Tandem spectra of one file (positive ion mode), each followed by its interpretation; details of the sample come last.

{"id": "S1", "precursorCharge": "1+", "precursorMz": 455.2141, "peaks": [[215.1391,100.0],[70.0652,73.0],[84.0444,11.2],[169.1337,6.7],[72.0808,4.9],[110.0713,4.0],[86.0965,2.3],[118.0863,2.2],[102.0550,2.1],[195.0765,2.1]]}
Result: Ion formula C20H31N4O8+; adduct and structure open. (p = 0.96). Observed at 171 s.
Peak assignments: 215.1391: C10H19N2O3+ | 169.1337: C9H17N2O+ | 110.0713: C5H8N3+ | 84.0444: C4H6NO+ | 72.0808: C4H10N+ | 70.0652: C4H8N+

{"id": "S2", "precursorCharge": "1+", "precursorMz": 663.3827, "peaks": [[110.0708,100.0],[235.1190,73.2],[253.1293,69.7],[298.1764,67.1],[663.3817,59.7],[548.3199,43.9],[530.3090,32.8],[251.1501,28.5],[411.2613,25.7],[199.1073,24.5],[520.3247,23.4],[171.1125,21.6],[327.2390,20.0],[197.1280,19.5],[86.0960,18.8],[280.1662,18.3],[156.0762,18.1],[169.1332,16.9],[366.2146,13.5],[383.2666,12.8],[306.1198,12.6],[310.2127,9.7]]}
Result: C31H51N8O8+; most likely C31H50N8O8 as [M+H]+. No structure assigned. Likely class: Polypeptides. (p = 0.99). Observed at 170 s.
Peak assignments: 663.3817: C31H51N8O8+ precursor | 327.2390: C16H31N4O3+ | 310.2127: C16H28N3O3+ | 306.1198: C13H16N5O4+ | 280.1662: C14H22N3O3+ | 253.1293: C11H17N4O3+ | 251.1501: C12H19N4O2+ | 235.1190: C11H15N4O2+ | 199.1073: C9H15N2O3+ | 197.1280: C10H17N2O2+ | 171.1125: C8H15N2O2+ | 169.1332: C9H17N2O+ | 156.0762: C6H10N3O2+ | 110.0708: C5H8N3+ | 86.0960: C5H12N+

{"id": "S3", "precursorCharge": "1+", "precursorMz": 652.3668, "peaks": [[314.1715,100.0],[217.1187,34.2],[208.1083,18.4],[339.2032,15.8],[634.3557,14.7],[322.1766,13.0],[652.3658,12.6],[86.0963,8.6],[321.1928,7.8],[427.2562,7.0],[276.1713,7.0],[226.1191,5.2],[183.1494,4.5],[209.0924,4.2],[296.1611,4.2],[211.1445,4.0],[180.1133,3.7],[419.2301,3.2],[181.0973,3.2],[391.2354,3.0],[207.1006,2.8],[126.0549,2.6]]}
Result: C30H50N7O9+; most likely C30H49N7O9 as [M+H]+. No structure assigned. (p = 0.98). Observed at 165 s.
Peak assignments: 652.3658: C30H50N7O9+ precursor | 634.3557: C30H48N7O8+ loss of H2O | 427.2562: C20H35N4O6+ | 339.2032: C16H27N4O4+ | 321.1928: C16H25N4O3+ | 276.1713: C15H22N3O2+ | 226.1191: C10H16N3O3+ | 211.1445: C11H19N2O2+ | 209.0924: C10H13N2O3+ | 208.1083: C10H14N3O2+ | 183.1494: C10H19N2O+ | 86.0963: C5H12N+
Possible structures for C30H49N7O9 [M+H]+ (probability): CC(C)CC(NC(=O)C1CCCN1C(=O)C(N)CCC(N)=O)C(=O)N1CCCC1C(=O)N1CCCC1C(=O)NC(C(=O)O)C(C)O (in silico) 0.16 | not listed 0.84

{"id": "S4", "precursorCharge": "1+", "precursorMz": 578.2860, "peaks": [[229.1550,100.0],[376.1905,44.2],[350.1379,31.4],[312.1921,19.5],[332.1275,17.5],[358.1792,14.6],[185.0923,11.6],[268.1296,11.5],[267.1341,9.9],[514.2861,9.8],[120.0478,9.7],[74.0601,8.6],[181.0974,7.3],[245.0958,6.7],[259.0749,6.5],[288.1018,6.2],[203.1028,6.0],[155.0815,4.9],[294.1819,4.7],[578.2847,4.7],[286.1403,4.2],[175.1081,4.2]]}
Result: C24H44N5O9S+; most likely C24H43N5O9S as [M+H]+. No structure assigned. Likely class: Polypeptides. (p = 0.97). Observed at 167 s.
Peak assignments: 578.2847: C24H44N5O9S+ precursor | 514.2861: C23H40N5O8+ loss of CH4OS | 376.1905: C16H30N3O5S+ | 358.1792: C16H28N3O4S+ | 350.1379: C13H24N3O6S+ | 332.1275: C13H22N3O5S+ | 312.1921: C15H26N3O4+ | 294.1819: C15H24N3O3+ | 286.1403: C12H20N3O5+ | 268.1296: C12H18N3O4+ | 267.1341: C13H19N2O4+ | 229.1550: C11H21N2O3+ | 203.1028: C8H15N2O4+ | 185.0923: C8H13N2O3+ | 181.0974: C9H13N2O2+ | 175.1081: C7H15N2O3+ | 155.0815: C7H11N2O2+ | 120.0478: C4H10NOS+ | 74.0601: C3H8NO+

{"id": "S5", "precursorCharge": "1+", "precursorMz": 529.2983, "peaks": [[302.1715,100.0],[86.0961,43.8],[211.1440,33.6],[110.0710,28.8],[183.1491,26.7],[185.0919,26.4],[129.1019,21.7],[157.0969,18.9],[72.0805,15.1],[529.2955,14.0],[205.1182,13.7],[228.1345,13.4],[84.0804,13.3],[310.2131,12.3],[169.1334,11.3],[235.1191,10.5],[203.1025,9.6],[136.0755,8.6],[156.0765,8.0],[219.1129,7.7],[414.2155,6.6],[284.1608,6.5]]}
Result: C23H41N6O8+; most likely C23H40N6O8 as [M+H]+. No structure assigned. Likely class: Polypeptides. (p = 0.99). Observed at 168 s.
Peak assignments: 529.2955: C23H41N6O8+ precursor | 310.2131: C16H28N3O3+ | 302.1715: C13H24N3O5+ | 284.1608: C13H22N3O4+ | 235.1191: C11H15N4O2+ | 228.1345: C10H18N3O3+ | 219.1129: C12H15N2O2+ | 211.1440: C11H19N2O2+ | 205.1182: C8H17N2O4+ | 203.1025: C8H15N2O4+ | 185.0919: C8H13N2O3+ | 183.1491: C10H19N2O+ | 169.1334: C9H17N2O+ | 157.0969: C7H13N2O2+ | 156.0765: C6H10N3O2+ | 136.0755: C8H10NO+ | 129.1019: C6H13N2O+ | 110.0710: C5H8N3+ | 86.0961: C5H12N+ | 84.0804: C5H10N+ | 72.0805: C4H10N+

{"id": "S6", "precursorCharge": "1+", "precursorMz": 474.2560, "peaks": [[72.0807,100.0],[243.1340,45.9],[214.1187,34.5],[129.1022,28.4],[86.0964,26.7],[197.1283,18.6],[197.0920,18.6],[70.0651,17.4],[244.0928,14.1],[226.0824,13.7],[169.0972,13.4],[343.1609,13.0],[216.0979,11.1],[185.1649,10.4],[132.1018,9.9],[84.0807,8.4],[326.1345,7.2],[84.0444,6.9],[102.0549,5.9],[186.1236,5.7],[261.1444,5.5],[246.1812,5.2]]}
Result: C20H36N5O8+; most likely C20H35N5O8 as [M+H]+. No structure assigned. (p = 0.98). Observed at 165 s.
Peak assignments: 343.1609: C14H23N4O6+ | 326.1345: C14H20N3O6+ | 261.1444: C11H21N2O5+ | 246.1812: C11H24N3O3+ | 244.0928: C9H14N3O5+ | 243.1340: C11H19N2O4+ | 226.0824: C9H12N3O4+ | 216.0979: C8H14N3O4+ | 214.1187: C9H16N3O3+ | 197.1283: C10H17N2O2+ | 197.0920: C9H13N2O3+ | 186.1236: C8H16N3O2+ | 185.1649: C10H21N2O+ | 169.0972: C8H13N2O2+ | 132.1018: C6H14NO2+ | 129.1022: C6H13N2O+ | 102.0549: C4H8NO2+ | 86.0964: C5H12N+ | 84.0807: C5H10N+ | 84.0444: C4H6NO+ | 72.0807: C4H10N+ | 70.0651: C4H8N+

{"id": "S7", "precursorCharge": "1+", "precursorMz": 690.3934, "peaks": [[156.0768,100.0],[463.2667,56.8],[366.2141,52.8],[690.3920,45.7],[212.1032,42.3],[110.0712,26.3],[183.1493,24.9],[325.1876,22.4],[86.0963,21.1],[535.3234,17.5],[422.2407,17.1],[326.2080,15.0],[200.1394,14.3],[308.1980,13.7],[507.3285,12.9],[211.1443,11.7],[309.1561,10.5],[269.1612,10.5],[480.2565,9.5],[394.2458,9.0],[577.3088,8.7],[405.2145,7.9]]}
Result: C32H52N9O8+; most likely C32H51N9O8 as [M+H]+. No structure assigned. Likely class: Polypeptides. (p = 1.00). Observed at 175 s.
Peak assignments: 690.3920: C32H52N9O8+ precursor | 577.3088: C26H41N8O7+ | 535.3234: C26H43N6O6+ | 507.3285: C25H43N6O5+ | 480.2565: C21H34N7O6+ | 463.2667: C22H35N6O5+ | 269.1612: C12H21N4O3+ | 212.1032: C9H14N3O3+ | 211.1443: C11H19N2O2+ | 200.1394: C9H18N3O2+ | 183.1493: C10H19N2O+ | 156.0768: C6H10N3O2+ | 110.0712: C5H8N3+ | 86.0963: C5H12N+

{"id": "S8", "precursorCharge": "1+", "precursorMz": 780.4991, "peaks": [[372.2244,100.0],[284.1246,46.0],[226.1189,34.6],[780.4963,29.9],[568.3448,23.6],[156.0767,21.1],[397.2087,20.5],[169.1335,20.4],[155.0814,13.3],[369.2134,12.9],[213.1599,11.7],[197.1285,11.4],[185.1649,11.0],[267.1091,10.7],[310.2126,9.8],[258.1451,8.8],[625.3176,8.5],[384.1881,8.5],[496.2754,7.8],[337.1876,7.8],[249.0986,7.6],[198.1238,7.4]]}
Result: C37H66N9O9+; most likely C37H65N9O9 as [M+H]+. No structure assigned. Likely class: Carboxylic acids and derivatives. (p = 0.97). Observed at 169 s.
Peak assignments: 780.4963: C37H66N9O9+ precursor | 568.3448: C26H46N7O7+ | 496.2754: C23H38N5O7+ | 310.2126: C16H28N3O3+ | 249.0986: C11H13N4O3+ | 226.1189: C10H16N3O3+ | 213.1599: C11H21N2O2+ | 198.1238: C9H16N3O2+ | 197.1285: C10H17N2O2+ | 185.1649: C10H21N2O+ | 169.1335: C9H17N2O+ | 156.0767: C6H10N3O2+ | 155.0814: C7H11N2O2+

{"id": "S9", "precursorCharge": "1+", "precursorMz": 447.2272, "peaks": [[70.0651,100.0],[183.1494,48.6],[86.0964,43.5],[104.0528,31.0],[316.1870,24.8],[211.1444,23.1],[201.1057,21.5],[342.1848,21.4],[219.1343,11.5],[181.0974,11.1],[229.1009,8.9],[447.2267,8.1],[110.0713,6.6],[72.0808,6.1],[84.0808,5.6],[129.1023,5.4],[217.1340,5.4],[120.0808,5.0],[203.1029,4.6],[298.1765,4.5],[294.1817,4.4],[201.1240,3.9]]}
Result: C19H35N4O6S+; most likely C19H34N4O6S as [M+H]+. No structure assigned. (p = 0.97). Observed at 176 s.
Peak assignments: 447.2267: C19H35N4O6S+ precursor | 342.1848: C16H28N3O3S+ | 316.1870: C14H26N3O5+ | 298.1765: C14H24N3O4+ | 294.1817: C15H24N3O3+ | 219.1343: C9H19N2O4+ | 217.1340: C13H17N2O+ | 211.1444: C11H19N2O2+ | 203.1029: C8H15N2O4+ | 201.1057: C9H17N2OS+ | 183.1494: C10H19N2O+ | 181.0974: C9H13N2O2+ | 129.1023: C6H13N2O+ | 120.0808: C8H10N+ | 110.0713: C5H8N3+ | 104.0528: C4H10NS+ | 86.0964: C5H12N+ | 84.0808: C5H10N+ | 72.0808: C4H10N+ | 70.0651: C4H8N+
Possible structures for C19H34N4O6S [M+H]+ (probability): CCC(C)C(NC(=O)C1CCCN1C(=O)C(N)CCSC)C(=O)NC(CO)C(=O)O (in silico) 0.08 | CSCCC(N)C(=O)N1CCCC1C(=O)NC(CC(C)C)C(=O)NC(CO)C(=O)O (in silico) 0.06 | not listed 0.86

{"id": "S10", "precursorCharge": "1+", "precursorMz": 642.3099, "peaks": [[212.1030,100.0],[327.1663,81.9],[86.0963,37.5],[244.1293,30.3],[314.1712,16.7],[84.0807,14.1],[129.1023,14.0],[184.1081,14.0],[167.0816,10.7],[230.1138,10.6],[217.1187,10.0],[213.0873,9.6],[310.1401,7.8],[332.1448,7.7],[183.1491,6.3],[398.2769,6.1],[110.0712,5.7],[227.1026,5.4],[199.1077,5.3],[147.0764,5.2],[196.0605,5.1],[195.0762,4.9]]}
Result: C27H44N7O11+; most likely C27H43N7O11 as [M+H]+. No structure assigned. Likely class: Polypeptides. (p = 0.94). Observed at 177 s.
Peak assignments: 398.2769: C19H36N5O4+ | 332.1448: C13H22N3O7+ | 244.1293: C10H18N3O4+ | 230.1138: C9H16N3O4+ | 227.1026: C10H15N2O4+ | 213.0873: C9H13N2O4+ | 212.1030: C9H14N3O3+ | 199.1077: C9H15N2O3+ | 196.0605: C9H10NO4+ | 195.0762: C9H11N2O3+ | 184.1081: C8H14N3O2+ | 183.1491: C10H19N2O+ | 167.0816: C8H11N2O2+ | 147.0764: C5H11N2O3+ | 129.1023: C6H13N2O+ | 110.0712: C5H8N3+ | 86.0963: C5H12N+ | 84.0807: C5H10N+

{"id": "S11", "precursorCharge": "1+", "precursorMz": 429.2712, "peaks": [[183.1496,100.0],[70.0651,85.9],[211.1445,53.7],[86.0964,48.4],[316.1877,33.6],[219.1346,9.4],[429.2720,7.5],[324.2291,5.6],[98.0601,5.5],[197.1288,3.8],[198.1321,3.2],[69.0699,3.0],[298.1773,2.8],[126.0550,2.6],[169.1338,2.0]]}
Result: Level 3: related to the [M+H]+ ion of diprotin A, CCC(C)C(N)C(=O)N1CCCC1C(=O)NC(C(=O)O)C(C)CC, with +C3H5NO2 (+87.0320 Da). Likely C20H36N4O6, observed as [M+H]+. Treat the relationship as a lead only. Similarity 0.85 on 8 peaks. Observed at 172 s.
Peak assignments: 429.2720: C20H37N4O6+ precursor | 316.1877: C14H26N3O5+ | 219.1346: C9H19N2O4+ | 211.1445: C11H19N2O2+ | 183.1496: C10H19N2O+ | 126.0550: C6H8NO2+ | 98.0601: C5H8NO+ | 86.0964: C5H12N+ | 70.0651: C4H8N+

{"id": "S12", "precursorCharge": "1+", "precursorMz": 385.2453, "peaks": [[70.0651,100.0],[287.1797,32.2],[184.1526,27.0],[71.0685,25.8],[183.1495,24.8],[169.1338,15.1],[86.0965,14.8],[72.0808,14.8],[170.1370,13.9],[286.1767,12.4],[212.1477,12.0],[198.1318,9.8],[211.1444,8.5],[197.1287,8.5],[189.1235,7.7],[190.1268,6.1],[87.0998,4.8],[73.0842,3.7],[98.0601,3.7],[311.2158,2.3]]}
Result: C18H33N4O5+; most likely C18H32N4O5 as [M+H]+. No structure assigned. Likely class: Polypeptides. (p = 1.00). Observed at 166 s.
Peak assignments: 286.1767: C13H24N3O4+ loss of C5H9NO | 211.1444: C11H19N2O2+ | 197.1287: C10H17N2O2+ | 189.1235: C8H17N2O3+ | 183.1495: C10H19N2O+ | 169.1338: C9H17N2O+ | 86.0965: C5H12N+ | 72.0808: C4H10N+ | 70.0651: C4H8N+

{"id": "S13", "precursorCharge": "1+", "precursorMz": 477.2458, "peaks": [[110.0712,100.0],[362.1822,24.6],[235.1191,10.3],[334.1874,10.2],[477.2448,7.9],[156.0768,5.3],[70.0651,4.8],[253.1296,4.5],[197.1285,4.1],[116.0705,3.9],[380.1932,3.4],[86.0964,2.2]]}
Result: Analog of Pglu-his-pro (O=C1CCC(C(=O)NC(Cc2cnc[nH]2)C(=O)N2CCCC2C(=O)O)N1); mass difference +113.0841, +C6H11NO. Likely C22H32N6O6, observed as [M+H]+. Treat the relationship as a lead only. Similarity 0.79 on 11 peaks. Observed at 173 s.
Peak assignments: 477.2448: C22H33N6O6+ precursor | 380.1932: C17H26N5O5+ loss of C5H7NO | 362.1822: C17H24N5O4+ | 334.1874: C16H24N5O3+ | 235.1191: C11H15N4O2+ | 197.1285: C10H17N2O2+ | 156.0768: C6H10N3O2+ | 116.0705: C5H10NO2+ | 110.0712: C5H8N3+ | 70.0651: C4H8N+

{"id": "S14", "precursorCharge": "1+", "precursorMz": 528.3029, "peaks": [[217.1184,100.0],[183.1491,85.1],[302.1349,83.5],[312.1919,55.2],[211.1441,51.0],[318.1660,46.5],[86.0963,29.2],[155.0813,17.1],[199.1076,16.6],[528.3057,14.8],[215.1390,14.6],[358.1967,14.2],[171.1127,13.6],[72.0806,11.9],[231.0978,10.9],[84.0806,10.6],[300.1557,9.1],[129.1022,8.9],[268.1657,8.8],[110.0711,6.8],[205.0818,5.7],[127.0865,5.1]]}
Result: C24H42N5O8+; most likely C24H41N5O8 as [M+H]+. No structure assigned. Likely class: Polypeptides. (p = 0.96). Observed at 176 s.
Peak assignments: 528.3057: C24H42N5O8+ precursor | 358.1967: C16H28N3O6+ | 318.1660: C13H24N3O6+ | 312.1919: C15H26N3O4+ | 302.1349: C12H20N3O6+ | 300.1557: C13H22N3O5+ | 268.1657: C13H22N3O3+ | 231.0978: C9H15N2O5+ | 217.1184: C9H17N2O4+ | 215.1390: C10H19N2O3+ | 211.1441: C11H19N2O2+ | 205.0818: C7H13N2O5+ | 199.1076: C9H15N2O3+ | 183.1491: C10H19N2O+ | 171.1127: C8H15N2O2+ | 155.0813: C7H11N2O2+ | 129.1022: C6H13N2O+ | 127.0865: C6H11N2O+ | 110.0711: C5H8N3+ | 86.0963: C5H12N+ | 84.0806: C5H10N+ | 72.0806: C4H10N+
Possible structures for C24H41N5O8 [M+H]+ (probability): CC(C)CC(NC(=O)C1CCCN1)C(=O)NC(C(=O)N1CCCC1C(=O)NC(C(=O)O)C(C)O)C(C)O (in silico) 0.13 | CCC(C)C(NC(=O)C1CCCN1)C(=O)NC(C(=O)N1CCCC1C(=O)NC(C(=O)O)C(C)O)C(C)O (in silico) 0.05 | not listed 0.82

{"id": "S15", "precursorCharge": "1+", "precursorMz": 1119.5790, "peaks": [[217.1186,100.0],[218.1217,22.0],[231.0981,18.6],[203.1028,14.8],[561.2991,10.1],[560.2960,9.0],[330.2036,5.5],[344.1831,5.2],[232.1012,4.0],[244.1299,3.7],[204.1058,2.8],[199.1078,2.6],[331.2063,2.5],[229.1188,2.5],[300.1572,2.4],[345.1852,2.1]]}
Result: C48H83N10O20+; most likely C24H41N5O10 as [2M+H]+. No structure assigned. This ion alone may not settle the call. (p = 0.91). Observed at 169 s.
Peak assignments: 344.1831: C16H22N7O2+ | 203.1028: C8H15N2O4+

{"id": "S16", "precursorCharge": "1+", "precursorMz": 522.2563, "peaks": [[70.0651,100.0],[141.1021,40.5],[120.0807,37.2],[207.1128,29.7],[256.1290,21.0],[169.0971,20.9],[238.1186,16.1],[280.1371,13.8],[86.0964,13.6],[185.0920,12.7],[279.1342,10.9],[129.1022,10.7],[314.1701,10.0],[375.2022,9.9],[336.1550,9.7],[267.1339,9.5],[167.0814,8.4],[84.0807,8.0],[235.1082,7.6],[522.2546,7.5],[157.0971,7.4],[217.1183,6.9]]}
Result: C24H36N5O8+; most likely C24H35N5O8 as [M+H]+. No structure assigned. (p = 1.00). Observed at 176 s.
Peak assignments: 522.2546: C24H36N5O8+ precursor | 336.1550: C16H22N3O5+ | 314.1701: C14H24N3O5+ | 279.1342: C14H19N2O4+ | 267.1339: C13H19N2O4+ | 256.1290: C11H18N3O4+ | 238.1186: C11H16N3O3+ | 235.1082: C12H15N2O3+ | 217.1183: C9H17N2O4+ | 207.1128: C11H15N2O2+ | 185.0920: C8H13N2O3+ | 169.0971: C8H13N2O2+ | 167.0814: C8H11N2O2+ | 157.0971: C7H13N2O2+ | 141.1021: C7H13N2O+ | 129.1022: C6H13N2O+ | 120.0807: C8H10N+ | 86.0964: C5H12N+ | 84.0807: C5H10N+ | 70.0651: C4H8N+

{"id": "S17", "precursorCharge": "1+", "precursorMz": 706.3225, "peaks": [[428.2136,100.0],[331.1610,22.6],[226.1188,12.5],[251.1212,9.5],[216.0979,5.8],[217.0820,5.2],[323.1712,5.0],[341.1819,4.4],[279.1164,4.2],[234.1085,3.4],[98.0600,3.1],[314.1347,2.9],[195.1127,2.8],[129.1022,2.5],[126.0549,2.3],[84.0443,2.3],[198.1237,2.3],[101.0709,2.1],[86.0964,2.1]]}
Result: C32H48N7O9S+; most likely C32H47N7O9S as [M+H]+. No structure assigned. Likely class: Polypeptides. (p = 0.94). Observed at 173 s.
Peak assignments: 428.2136: C18H30N5O7+ | 331.1610: C13H23N4O6+ | 251.1212: C13H19N2OS+ | 226.1188: C10H16N3O3+ | 217.0820: C8H13N2O5+ | 216.0979: C8H14N3O4+
Possible structures for C32H47N7O9S [M+H]+ (probability): CSCCC(N)C(=O)NC(Cc1ccccc1)C(=O)N1CCCC1C(=O)N1CCCC1C(=O)NC(CCC(N)=O)C(=O)NC(CO)C(=O)O (in silico) 0.19 | not listed 0.81

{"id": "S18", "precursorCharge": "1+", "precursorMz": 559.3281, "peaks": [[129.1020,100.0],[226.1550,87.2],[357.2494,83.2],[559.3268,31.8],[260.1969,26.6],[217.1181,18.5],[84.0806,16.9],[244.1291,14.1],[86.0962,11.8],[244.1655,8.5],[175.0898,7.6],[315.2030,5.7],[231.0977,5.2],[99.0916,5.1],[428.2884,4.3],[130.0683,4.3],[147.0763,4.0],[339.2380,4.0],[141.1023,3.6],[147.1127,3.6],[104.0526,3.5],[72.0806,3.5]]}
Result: C25H47N6O6S+; most likely C25H46N6O6S as [M+H]+. No structure assigned. Likely class: Polypeptides. (p = 0.97). Observed at 170 s.
Peak assignments: 559.3268: C25H47N6O6S+ precursor | 357.2494: C17H33N4O4+ | 339.2380: C17H31N4O3+ | 315.2030: C14H27N4O4+ | 260.1969: C12H26N3O3+ | 244.1655: C11H22N3O3+ | 244.1291: C10H18N3O4+ | 231.0977: C9H15N2O5+ | 226.1550: C11H20N3O2+ | 217.1181: C9H17N2O4+ | 175.0898: C7H15N2OS+ | 147.0763: C5H11N2O3+ | 130.0683: C6H12NS+ | 129.1020: C6H13N2O+ | 99.0916: C5H11N2+ | 86.0962: C5H12N+ | 84.0806: C5H10N+

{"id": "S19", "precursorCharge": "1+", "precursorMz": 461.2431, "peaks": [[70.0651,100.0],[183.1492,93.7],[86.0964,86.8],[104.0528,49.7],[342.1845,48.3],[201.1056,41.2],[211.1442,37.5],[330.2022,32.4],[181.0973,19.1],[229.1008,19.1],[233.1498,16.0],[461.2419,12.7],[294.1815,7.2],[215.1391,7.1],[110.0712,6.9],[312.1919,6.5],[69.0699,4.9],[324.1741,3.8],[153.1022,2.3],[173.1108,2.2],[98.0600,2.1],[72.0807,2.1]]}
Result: C20H37N4O6S+; most likely C20H36N4O6S as [M+H]+. No structure assigned. (p = 0.99). Observed at 175 s.
Peak assignments: 461.2419: C20H37N4O6S+ precursor | 342.1845: C16H28N3O3S+ | 330.2022: C15H28N3O5+ | 312.1919: C15H26N3O4+ | 294.1815: C15H24N3O3+ | 233.1498: C10H21N2O4+ | 215.1391: C10H19N2O3+ | 211.1442: C11H19N2O2+ | 201.1056: C9H17N2OS+ | 183.1492: C10H19N2O+ | 181.0973: C9H13N2O2+ | 110.0712: C5H8N3+ | 104.0528: C4H10NS+ | 86.0964: C5H12N+ | 70.0651: C4H8N+ | 69.0699: C5H9+

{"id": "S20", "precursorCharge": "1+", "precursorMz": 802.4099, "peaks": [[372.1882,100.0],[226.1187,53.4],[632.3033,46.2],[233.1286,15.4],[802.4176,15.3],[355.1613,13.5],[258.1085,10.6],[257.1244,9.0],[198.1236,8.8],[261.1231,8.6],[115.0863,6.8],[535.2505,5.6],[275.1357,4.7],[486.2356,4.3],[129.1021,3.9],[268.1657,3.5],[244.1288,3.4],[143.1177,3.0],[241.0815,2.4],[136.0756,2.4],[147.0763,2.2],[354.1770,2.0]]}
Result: C37H56N9O11+; most likely C37H55N9O11 as [M+H]+. No structure assigned. (p = 0.98). Observed at 165 s.
Peak assignments: 802.4176: C37H56N9O11+ precursor | 632.3033: C29H42N7O9+ | 535.2505: C24H35N6O8+ | 486.2356: C24H32N5O6+ | 261.1231: C14H17N2O3+ | 258.1085: C10H16N3O5+ | 257.1244: C10H17N4O4+ | 233.1286: C13H17N2O2+ | 226.1187: C10H16N3O3+ | 198.1236: C9H16N3O2+ | 115.0863: C5H11N2O+

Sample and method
Species: Escherichia coli
Acquired on: Orbitrap ID-X
Study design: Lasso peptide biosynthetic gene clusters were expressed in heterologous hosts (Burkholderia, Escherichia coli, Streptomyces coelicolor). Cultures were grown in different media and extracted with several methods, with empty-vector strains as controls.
Method: Orbitrap ID-X LC-MS/MS
Extract: XAD resin
Medium: LB
Data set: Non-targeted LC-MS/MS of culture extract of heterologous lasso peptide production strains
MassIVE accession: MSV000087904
